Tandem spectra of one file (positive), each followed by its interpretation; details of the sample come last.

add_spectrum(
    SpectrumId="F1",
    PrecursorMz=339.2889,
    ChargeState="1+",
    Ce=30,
    ions={55.054: (199, "C4H7+"), 57.034: (259, "C3H5O+"), 57.070: (219, "C4H9+"), 67.054: (269, "C5H7+"), 69.070: (619, "C5H9+"), 71.085: (133, "C5H11+"), 79.054: (90, "C6H7+"), 81.070: (303, "C6H9+"), 83.085: (532, "C6H11+"), 85.101: (97, "C6H13+"), 92.010: 82, 93.070: (140, "C7H9+"), 95.085: (367, "C7H11+"), 97.064: (89, "C6H9O+"), 97.101: (343, "C7H13+"), 107.085: (87, "C8H11+"), 109.101: (217, "C8H13+"), 111.080: (80, "C7H11O+"), 121.101: (249, "C9H13+"), 135.116: (187, "C10H15+"), 149.132: (111, "C11H17+ loss of C10H22O3"), 339.288: (1000, "C21H39O3+ precursor")}
)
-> The ion is C21H39O3+. Class: Glycerolipids. May be an in-source fragment. Estimated probability 1.00. Retention time: 20.8 min.

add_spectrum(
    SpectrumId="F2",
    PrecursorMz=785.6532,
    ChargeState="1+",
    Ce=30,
    ions={86.096: (97, "C5H12N+"), 124.999: 39, 146.981: 70, 184.073: (1000, "C5H15NO4P+")}
)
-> Lipid SM 40:2;O2 (C45H89N2O6P, [M+H]+); chains and positions are not fixed. Estimated probability 0.97. Retention time: 20.8 min.

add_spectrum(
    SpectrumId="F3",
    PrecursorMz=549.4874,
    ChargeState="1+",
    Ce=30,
    ions={55.054: (141, "C4H7+"), 57.070: (621, "C4H9+"), 67.054: (313, "C5H7+"), 69.070: (554, "C5H9+"), 71.086: (492, "C5H11+"), 81.070: (974, "C6H9+"), 83.085: (495, "C6H11+"), 85.101: (273, "C6H13+"), 92.007: 262, 92.013: 232, 93.070: (202, "C7H9+"), 95.085: (943, "C7H11+"), 97.101: (564, "C7H13+"), 109.101: (427, "C8H13+"), 111.116: (120, "C8H15+"), 121.101: (303, "C9H13+"), 123.117: (296, "C9H15+"), 135.117: (400, "C10H15+"), 137.132: (177, "C10H17+"), 237.222: 221, 388.873: 165, 549.484: (1000, "C35H65O4+ precursor")}
)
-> The ion is C35H65O4+. Class: Glycerolipids. Estimated probability 0.99. Retention time: 20.7 min.

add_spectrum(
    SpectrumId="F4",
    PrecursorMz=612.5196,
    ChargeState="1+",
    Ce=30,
    ions={57.070: (417, "C4H9+"), 67.054: (332, "C5H7+"), 69.070: (253, "C5H9+"), 71.049: (455, "C4H7O+"), 71.085: (233, "C5H11+"), 81.070: (470, "C6H9+"), 83.085: (371, "C6H11+"), 95.085: (630, "C7H11+"), 97.101: (336, "C7H13+"), 109.101: (341, "C8H13+"), 111.117: (219, "C8H15+"), 121.102: (203, "C9H13+"), 341.268: (1000, "C20H37O4+"), 353.267: (495, "C21H37O4+"), 367.283: (333, "C22H39O4+"), 369.299: (434, "C22H41O4+"), 381.299: (338, "C23H41O4+"), 395.316: (516, "C24H43O4+"), 439.460: 214, 493.425: (390, "C31H57O4+ loss of C5H13NO2"), 507.434: 439, 521.451: 211}
)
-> Ion formula probably C36H70NO6+. Estimated probability 0.63. Retention time: 20.7 min.

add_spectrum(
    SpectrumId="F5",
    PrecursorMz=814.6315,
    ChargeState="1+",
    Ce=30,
    ions={86.096: (68, "C5H12N+"), 92.010: 25, 124.999: 39, 184.073: (1000, "C5H15NO4P+")}
)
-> Fragments are those of a phosphatidylcholine. Mass fits PC 38:2, C46H88NO8P, as [M+H]+. Retention time: 20.8 min.

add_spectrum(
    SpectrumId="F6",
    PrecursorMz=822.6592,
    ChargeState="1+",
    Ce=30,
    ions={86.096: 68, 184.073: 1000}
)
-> No annotation. Retention time: 20.9 min.

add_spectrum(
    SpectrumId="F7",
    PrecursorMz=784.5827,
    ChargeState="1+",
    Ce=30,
    ions={57.070: (94, "C4H9+"), 67.054: 38, 71.086: (112, "C5H11+"), 79.081: 53, 81.070: (50, "C6H9+"), 83.085: (64, "C6H11+"), 85.101: (68, "C6H13+"), 86.096: (412, "C5H12N+"), 92.008: 111, 95.085: (116, "C7H11+"), 97.101: (45, "C7H13+"), 109.101: (71, "C8H13+"), 123.117: (71, "C9H15+"), 146.981: (1000, "C2H5NaO4P+"), 184.073: 498, 232.964: 42, 264.268: (344, "C18H34N+"), 494.357: 49, 579.537: (248, "C40H69NO+•"), 601.511: 271, 643.561: (57, "C40H76NaO4+ loss of C2H8NO4P"), 725.505: (126, "C39H75NaO8P+ loss of C3H9N")}
)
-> The ion is C42H84NNaO8P+. Class: Glycerophospholipids. Estimated probability 0.95. Retention time: 20.7 min.

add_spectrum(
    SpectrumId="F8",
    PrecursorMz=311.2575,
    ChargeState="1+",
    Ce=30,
    ions={55.054: (255, "C4H7+"), 57.034: (271, "C3H5O+"), 57.070: (194, "C4H9+"), 67.054: (237, "C5H7+"), 69.070: (581, "C5H9+"), 71.086: (101, "C5H11+"), 79.054: (107, "C6H7+"), 81.070: (409, "C6H9+"), 83.085: (483, "C6H11+"), 93.070: (173, "C7H9+"), 95.085: (417, "C7H11+"), 97.065: (83, "C6H9O+"), 97.101: (315, "C7H13+"), 107.085: (132, "C8H11+"), 109.101: (172, "C8H13+"), 111.080: (77, "C7H11O+"), 111.117: (82, "C8H15+"), 121.101: (319, "C9H13+ loss of C10H22O3"), 123.116: (85, "C9H15+ loss of C10H20O3"), 135.117: (220, "C10H15+ loss of C9H20O3"), 149.133: (115, "C11H17+ loss of C8H18O3"), 311.258: (1000, "C19H35O3+ precursor")}
)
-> The ion is C19H35O3+. Class: Glycerolipids. May be an in-source fragment. Estimated probability 1.00. Retention time: 20.8 min.

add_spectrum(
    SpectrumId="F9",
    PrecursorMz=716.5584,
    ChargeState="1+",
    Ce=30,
    ions={55.054: (61, "C4H7+"), 57.070: (63, "C4H9+"), 67.054: (70, "C5H7+"), 69.070: (184, "C5H9+"), 79.054: (45, "C6H7+"), 81.070: (130, "C6H9+"), 83.085: (171, "C6H11+"), 92.007: 58, 92.011: 50, 93.069: (49, "C7H9+"), 95.085: (182, "C7H11+"), 97.065: (46, "C6H9O+"), 97.101: (108, "C7H13+"), 107.086: (48, "C8H11+"), 109.101: (75, "C8H13+"), 121.101: (108, "C9H13+"), 135.116: (100, "C10H15+"), 149.133: (80, "C11H17+"), 280.300: (91, "C19H38N+"), 327.288: (92, "C20H39O3+"), 339.288: (1000, "C21H39O3+"), 378.273: 257}
)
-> The ion is C40H79NO7P+. Class: Glycerophospholipids. Estimated probability 0.99. Retention time: 20.9 min.

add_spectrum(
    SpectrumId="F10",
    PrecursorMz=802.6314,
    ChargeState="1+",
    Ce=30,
    ions={86.096: (54, "C5H12N+"), 92.012: 26, 124.999: 31, 184.073: (1000, "C5H15NO4P+")}
)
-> Level 3: PC 37:1 | C45H88NO8P | [M+H]+. Sum composition; the individual chains are not resolved. Retention time: 20.9 min.

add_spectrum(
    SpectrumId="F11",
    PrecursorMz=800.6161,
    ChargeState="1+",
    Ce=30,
    ions={86.096: (87, "C5H12N+"), 124.999: 25, 184.073: (1000, "C5H15NO4P+")}
)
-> The ion is C45H87NO8P+. Class: Glycerophospholipids. Estimated probability 1.00. Retention time: 20.7 min.

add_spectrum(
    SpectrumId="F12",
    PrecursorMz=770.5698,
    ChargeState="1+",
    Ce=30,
    ions={57.070: (374, "C4H9+"), 68.068: 111, 71.085: (280, "C5H11+"), 81.070: (145, "C6H9+"), 85.101: (270, "C6H13+"), 86.096: (171, "C5H12N+"), 92.010: 359, 93.070: (239, "C7H9+"), 95.085: (332, "C7H11+"), 97.102: (126, "C7H13+"), 109.101: (143, "C8H13+"), 184.073: (921, "C5H15NO4P+"), 341.305: (686, "C21H41O3+"), 629.550: (1000, "C41H73O4+ loss of C2H8NO4P"), 685.515: (141, "C39H74O7P+ loss of C4H7NO")}
)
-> The ion is C43H81NO8P+. Class: Glycerophospholipids. Estimated probability 1.00. Retention time: 20.8 min.

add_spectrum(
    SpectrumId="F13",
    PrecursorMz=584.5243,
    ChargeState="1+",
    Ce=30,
    ions={57.070: (308, "C4H9+"), 67.054: (128, "C5H7+"), 69.070: (225, "C5H9+"), 71.086: (264, "C5H11+"), 81.070: (288, "C6H9+"), 83.085: (278, "C6H11+"), 85.101: (175, "C6H13+"), 92.011: 112, 95.085: (388, "C7H11+"), 97.101: (226, "C7H13+"), 109.101: (216, "C8H13+"), 111.117: (98, "C8H15+"), 121.101: (122, "C9H13+"), 123.116: (149, "C9H15+"), 135.116: (145, "C10H15+"), 285.241: (390, "C17H33O3+"), 299.258: (138, "C18H35O3+"), 311.258: (807, "C19H35O3+"), 313.273: (1000, "C19H37O3+"), 325.273: (147, "C20H37O3+"), 339.289: (301, "C21H39O3+"), 549.487: (781, "C35H65O4+ loss of H2O + NH3")}
)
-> Fragments are those of a diacylglycerol. Mass fits DG 32:1, C35H66O5, as [M+NH4]+. Retention time: 20.8 min.

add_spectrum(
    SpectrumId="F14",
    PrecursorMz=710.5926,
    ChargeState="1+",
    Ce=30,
    ions={54.025: 138, 67.054: (375, "C5H7+"), 71.086: (225, "C5H11+"), 81.070: (387, "C6H9+"), 83.085: (277, "C6H11+"), 91.915: 148, 95.085: (337, "C7H11+"), 109.101: (1000, "C8H13+"), 135.118: 198, 155.107: (287, "C9H15O2+"), 173.116: (197, "C9H17O3+"), 348.120: 187, 371.673: 183, 420.420: (200, "C28H54NO+"), 437.323: 418, 439.341: (371, "C26H47O5+"), 465.355: (576, "C28H49O5+"), 467.370: (335, "C28H51O5+"), 521.454: (650, "C33H61O4+ loss of C9H19NO3")}
)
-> The ion is C42H80NO7+. Class: Glycerolipids. Estimated probability 0.98. Retention time: 20.7 min.

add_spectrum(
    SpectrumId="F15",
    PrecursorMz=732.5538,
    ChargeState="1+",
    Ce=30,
    ions={55.054: 38, 57.070: (161, "C4H9+"), 67.054: (75, "C5H7+"), 69.070: (95, "C5H9+"), 71.086: (125, "C5H11+"), 81.070: (129, "C6H9+"), 83.085: (119, "C6H11+"), 85.101: (81, "C6H13+"), 86.096: (96, "C5H12N+"), 92.012: 42, 93.070: 39, 95.085: (208, "C7H11+"), 97.101: (116, "C7H13+"), 109.101: (91, "C8H13+"), 111.117: (47, "C8H15+"), 121.101: (81, "C9H13+"), 123.117: 35, 135.117: (69, "C10H15+"), 184.073: (1000, "C5H15NO4P+"), 294.278: 32, 341.303: (41, "C21H41O3+"), 591.535: (747, "C38H71O4+ loss of C2H8NO4P")}
)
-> The ion is C40H79NO8P+. Class: Glycerophospholipids. Estimated probability 1.00. Retention time: 20.8 min.

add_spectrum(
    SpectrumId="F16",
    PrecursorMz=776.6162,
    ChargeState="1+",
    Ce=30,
    ions={86.096: (84, "C5H12N+"), 124.999: 31, 184.073: (1000, "C5H15NO4P+")}
)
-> Fragments are those of a phosphatidylcholine. Mass fits PC 35:0, C43H86NO8P, as [M+H]+. Retention time: 20.8 min.

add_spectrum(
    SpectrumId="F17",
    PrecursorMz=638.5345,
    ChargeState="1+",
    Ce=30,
    ions={57.070: (299, "C4H9+"), 60.081: 79, 67.054: (163, "C5H7+"), 69.070: (95, "C5H9+"), 81.070: (200, "C6H9+"), 83.085: (147, "C6H11+"), 85.064: (298, "C5H9O+"), 88.112: 348, 92.008: 77, 93.069: (70, "C7H9+"), 95.085: (130, "C7H11+"), 97.101: (113, "C7H13+"), 102.127: 1000, 109.101: (127, "C8H13+"), 111.117: (84, "C8H15+"), 121.101: (151, "C9H13+"), 123.117: (71, "C9H15+"), 135.117: (177, "C10H15+"), 209.190: (150, "C14H25O+"), 367.283: (511, "C22H39O4+"), 395.315: (379, "C24H43O4+"), 519.440: (339, "C33H59O4+ loss of C5H13NO2")}
)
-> The ion is C38H72NO6+. Class: Glycerolipids. Estimated probability 0.98. Retention time: 20.8 min.

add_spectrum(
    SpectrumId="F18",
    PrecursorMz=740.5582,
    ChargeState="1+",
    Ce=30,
    ions={57.070: (404, "C4H9+"), 67.054: (560, "C5H7+"), 69.070: (333, "C5H9+"), 79.054: (436, "C6H7+"), 81.070: (809, "C6H9+"), 83.085: (305, "C6H11+"), 92.012: 441, 93.070: (903, "C7H9+"), 95.085: (742, "C7H11+"), 97.065: (501, "C6H9O+"), 97.101: (315, "C7H13+"), 107.085: (667, "C8H11+"), 109.101: (320, "C8H13+"), 121.101: (619, "C9H13+"), 129.054: (430, "C6H9O3+"), 135.116: (469, "C10H15+"), 280.300: (501, "C19H38N+"), 294.315: (319, "C20H40N+"), 349.272: (632, "C22H37O3+"), 363.287: (1000, "C23H39O3+"), 378.275: (857, "C19H41NO4P+"), 495.366: 264}
)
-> C42H79NO7P+; most likely C42H78NO7P as [M+H]+. No structure assigned. Class: Glycerophospholipids. Estimated probability 0.94. Retention time: 20.9 min.

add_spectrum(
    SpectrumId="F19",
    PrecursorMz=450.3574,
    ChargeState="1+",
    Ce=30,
    ions={60.081: (1000, "C3H10N+"), 92.008: 25, 149.023: (79, "C8H5O3+")}
)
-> The ion is C27H48NO4+. Estimated probability 0.97. Retention time: 20.7 min.

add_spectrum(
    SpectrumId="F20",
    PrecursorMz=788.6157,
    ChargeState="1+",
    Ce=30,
    ions={86.096: (70, "C5H12N+"), 125.000: 31, 184.073: (1000, "C5H15NO4P+")}
)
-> Lipid PC 36:1 (C44H86NO8P, [M+H]+); chains and positions are not fixed. Estimated probability 0.96. Retention time: 20.7 min.

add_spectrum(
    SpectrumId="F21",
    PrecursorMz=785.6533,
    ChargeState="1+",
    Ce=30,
    ions={86.096: (73, "C5H12N+"), 92.010: 43, 124.999: 30, 184.073: (1000, "C5H15NO4P+"), 644.567: 23}
)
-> [M+H]+ of SM 40:2;O2, C45H89N2O6P (rule-based lipid annotation). Retention time: 20.9 min.

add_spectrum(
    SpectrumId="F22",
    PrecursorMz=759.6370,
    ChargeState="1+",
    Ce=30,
    ions={86.096: (72, "C5H12N+"), 124.999: 29, 184.073: (1000, "C5H15NO4P+")}
)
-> [M+H]+ of SM 38:1;O2, C43H87N2O6P (rule-based lipid annotation). Retention time: 20.9 min.

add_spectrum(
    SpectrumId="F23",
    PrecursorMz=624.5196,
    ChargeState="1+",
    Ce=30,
    ions={57.033: 37, 67.054: 38, 69.070: (43, "C5H9+"), 71.049: 35, 81.070: (97, "C6H9+"), 83.085: (75, "C6H11+"), 88.112: 1000, 95.085: (102, "C7H11+"), 97.101: (59, "C7H13+"), 107.085: (44, "C8H11+"), 109.102: 33, 117.055: (51, "C5H9O3+"), 121.101: (71, "C9H13+"), 123.117: (44, "C9H15+"), 135.116: (64, "C10H15+"), 137.132: (58, "C10H17+"), 237.220: (68, "C16H29O+"), 353.268: (328, "C21H37O4+"), 356.023: 28, 381.298: (67, "C23H41O4+"), 419.947: 27, 547.468: 62}
)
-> The ion is C37H70NO6+. Class: Glycerolipids. Estimated probability 0.93. Retention time: 20.7 min.

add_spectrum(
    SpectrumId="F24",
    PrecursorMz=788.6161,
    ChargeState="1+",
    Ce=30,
    ions={60.081: 21, 86.096: (73, "C5H12N+"), 124.999: 23, 184.073: (1000, "C5H15NO4P+")}
)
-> Lipid PC 36:1 (C44H86NO8P, [M+H]+); chains and positions are not fixed. Estimated probability 0.96. Retention time: 20.9 min.

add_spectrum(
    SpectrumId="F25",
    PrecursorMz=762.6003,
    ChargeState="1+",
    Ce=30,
    ions={86.096: (66, "C5H12N+"), 124.999: 26, 184.073: (1000, "C5H15NO4P+")}
)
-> PC 34:0, C42H84NO8P, [M+H]+; phosphatidylcholine by its class-specific fragments. Retention time: 20.7 min.

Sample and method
Source: Mus musculus
MS platform: Thermo Q Exactive Orbitrap
Dose: 100 uM
Treatment: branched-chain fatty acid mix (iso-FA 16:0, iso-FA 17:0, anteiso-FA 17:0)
Genotype: wild type
Time: 96 h
Strain: 3T3-L1
Material: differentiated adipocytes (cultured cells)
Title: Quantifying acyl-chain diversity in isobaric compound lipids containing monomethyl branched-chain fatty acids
